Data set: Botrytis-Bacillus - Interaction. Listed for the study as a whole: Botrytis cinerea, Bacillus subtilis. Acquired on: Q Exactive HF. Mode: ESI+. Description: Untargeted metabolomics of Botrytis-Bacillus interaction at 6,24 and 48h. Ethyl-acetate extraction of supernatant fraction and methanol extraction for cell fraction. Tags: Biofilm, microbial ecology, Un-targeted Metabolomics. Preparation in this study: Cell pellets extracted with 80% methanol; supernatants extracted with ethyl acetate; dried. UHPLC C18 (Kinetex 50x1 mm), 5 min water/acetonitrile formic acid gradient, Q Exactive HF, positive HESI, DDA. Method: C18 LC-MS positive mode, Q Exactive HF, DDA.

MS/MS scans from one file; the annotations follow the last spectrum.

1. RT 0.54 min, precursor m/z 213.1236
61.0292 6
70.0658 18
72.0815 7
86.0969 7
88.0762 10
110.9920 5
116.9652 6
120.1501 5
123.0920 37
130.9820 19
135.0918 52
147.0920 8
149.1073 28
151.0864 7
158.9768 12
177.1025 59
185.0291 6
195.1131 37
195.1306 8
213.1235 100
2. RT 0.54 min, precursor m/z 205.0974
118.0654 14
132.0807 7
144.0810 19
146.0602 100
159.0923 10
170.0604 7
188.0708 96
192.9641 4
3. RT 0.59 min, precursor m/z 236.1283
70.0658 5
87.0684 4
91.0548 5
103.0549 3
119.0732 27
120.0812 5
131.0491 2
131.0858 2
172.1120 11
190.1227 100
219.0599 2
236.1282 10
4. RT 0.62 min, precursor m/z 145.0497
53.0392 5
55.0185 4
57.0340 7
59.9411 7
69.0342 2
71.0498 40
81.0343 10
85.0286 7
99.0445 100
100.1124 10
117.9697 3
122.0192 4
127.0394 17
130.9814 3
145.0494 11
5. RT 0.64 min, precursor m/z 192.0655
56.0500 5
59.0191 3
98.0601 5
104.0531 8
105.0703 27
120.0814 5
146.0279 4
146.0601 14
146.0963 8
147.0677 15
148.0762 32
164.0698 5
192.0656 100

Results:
1 (213.1236): Ion C10H17N2O3+, likely [M+H]+ of C10H16N2O3; structure open. Likely class: Diazines. Confidence 0.95.
Annotated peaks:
213.1235 = C10H17N2O3+ precursor
195.1131 = C10H15N2O2+ (H2O lost)
177.1025 = C10H13N2O+ (2 H2O lost)
151.0864 = C8H11N2O+ (C2H6O2 lost)
149.1073 = C9H13N2+ (CH2O2 + H2O lost)
147.0920 = C9H11N2+ (CH6O3 lost)
135.0918 = C8H11N2+ (C2H6O3 lost)
123.0920 = C7H11N2+ (C3H6O3 lost)
88.0762 = C4H10NO+ (C6H7NO2 lost)
86.0969 = C5H12N+ (C5H5NO3 lost)
72.0815 = C4H10N+ (C6H7NO3 lost)
70.0658 = C4H8N+ (C6H9NO3 lost)
61.0292 = C2H5O2+ (C8H12N2O lost)
Chance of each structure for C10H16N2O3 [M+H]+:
Cc1cnc(C)c(CC(O)C(O)CO)n1 (in silico): 0.08
4-(5,6-dimethylpyrazin-2-yl)butane-1,2,3-triol, Cc1ncc(CC(O)C(O)CO)nc1C: 0.07
Cc1cnc(CC(O)C(O)CO)c(C)n1 (in silico): 0.04
other: 0.81
2 (205.0974): Neutral formula C11H12N2O2 ([M+H]+); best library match Tryptophan, SMILES NC(Cc1c[nH]c2ccccc12)C(=O)O. Ambiguous: O=C(O)CNCc1c[nH]c2ccccc12 fits too. Belongs to Organoheterocyclic compounds / Indoles and derivatives.
Annotated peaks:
188.0708 = C11H10NO2+ (NH3 lost)
170.0604 = C11H8NO+ (H2O + NH3 lost)
159.0923 = C10H11N2+ (CH2O2 lost)
146.0602 = C9H8NO+ (C2H5NO lost)
144.0810 = C10H10N+ (CH3NO2 lost)
132.0807 = C9H10N+ (C2H3NO2 lost)
118.0654 = C8H8N+ (C3H5NO2 lost)
3 (236.1283): Ion C13H18NO3+, likely [M+H]+ of C13H17NO3; structure open. Likely class: Carboxylic acids and derivatives. Confidence 1.00.
Annotated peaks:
236.1282 = C13H18NO3+ precursor
190.1227 = C12H16NO+ (CH2O2 lost)
172.1120 = C12H14N+ (CH2O2 + H2O lost)
120.0812 = C8H10N+ (C5H8O3 lost)
119.0732 = C8H9N+•
91.0548 = C7H7+ (C6H11NO3 lost)
70.0658 = C4H8N+ (C9H10O3 lost)
Chance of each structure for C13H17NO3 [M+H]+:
CC(=O)C(C)NC(Cc1ccccc1)C(=O)O (in silico): 0.19
other: 0.81
4 (145.0497): Ion formula C6H9O4+; adduct and structure open. Possibly formed in the source. Confidence 1.00.
Annotated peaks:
145.0494 = C6H9O4+ precursor
127.0394 = C6H7O3+ (H2O lost)
99.0445 = C5H7O2+ (CH2O2 lost)
85.0286 = C4H5O2+ (C2H4O2 lost)
81.0343 = C5H5O+ (CH2O2 + H2O lost)
71.0498 = C4H7O+ (C2H2O3 lost)
57.0340 = C3H5O+ (C3H4O3 lost)
53.0392 = C4H5+ (C2H4O4 lost)
5 (192.0655): Ion C10H10NO3+, likely [M+H]+ of C10H9NO3; structure open.
Annotated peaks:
192.0656 = C10H10NO3+ precursor
148.0762 = C9H10NO+ (CO2 lost)
147.0677 = C9H9NO+•
146.0601 = C9H8NO+ (CH2O2 lost)
120.0814 = C8H10N+ (C2O3 lost)
105.0703 = C8H9+ (C2HNO3 lost)
56.0500 = C3H6N+ (C7H4O3 lost)
Chance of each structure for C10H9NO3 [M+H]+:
5-hydroxyindole-3-acetic acid, O=C(O)Cc1c[nH]c2ccc(O)cc12: 0.27
other: 0.73
